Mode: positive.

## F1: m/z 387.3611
# large, >10%
369.3511 [C27H45+ loss of H2O] / 109.1023 / 161.1329 [C12H17+] / 123.1156 [C9H15+] / 121.1009 [C9H13+] / 147.1159 [C11H15+] / 107.0859 [C8H11+] / 257.2258 [C19H29+] / 189.1679 / 202.1700 [C15H22+•]
Interpretation: The ion is C27H47O+. Elutes at 9.0 min.
Ranked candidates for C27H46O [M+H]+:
- zymostenol, CC(C)CCCC(C)C1CCC2C3=C(CCC21C)C1(C)CCC(O)CC1CC3 0.10
- CC(C)CCCC(C)C1C(O)CC2C3CC=C4CCCCC4(C)C3CCC21C 0.08
- Doristerol, CC(C)CCCC(C)C1CCC2=C3CCC4CC(O)CCC4(C)C3CCC21C 0.07
- Cholestan-3-One, CC(C)CCCC(C)C1CCC2C3CCC4CC(=O)CCC4(C)C3CCC12C 0.07
- Cholesterol, CC(C)CCCC(C)C1CCC2C3CC=C4CC(O)CCC4(C)C3CCC12C 0.06
- not listed 0.62

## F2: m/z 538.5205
# large, >10%
264.2685 [C18H34N+] / 520.5073 [C34H66NO2+ loss of H2O] / 265.2705 / 282.2805
# small, <10%
521.5125 / 502.4983 [C34H64NO+ loss of 2 H2O] / 252.2686 [C17H34N+] / 283.2843 / 95.0852 / 121.1030
Interpretation: Head-group and chain ions give ceramide: Cer 18:1;O2/16:0, C34H67NO3, [M+H]+. Double-bond positions are not determined. Elutes at 8.9 min.

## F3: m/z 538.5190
# large, >10%
264.2680 [C18H34N+] / 520.5080 [C34H66NO2+ loss of H2O] / 282.2791 [C18H36NO+] / 265.2704 / 252.2682 [C17H34N+] / 521.5126
# small, <10%
536.4366 / 283.2819 / 502.4977 [C34H64NO+ loss of 2 H2O] / 256.2673
Interpretation: [M+H]+ of Cer 18:1;O2/16:0, C34H67NO3 (rule-based lipid annotation). Elutes at 8.9 min.

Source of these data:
Species: Homo sapiens
MS platform: maXis
Method: maXis QTOF LC-MS
Project: American Gut Project - Subset of High vs Low Plant Eaters - MZmine Processing for FBMN
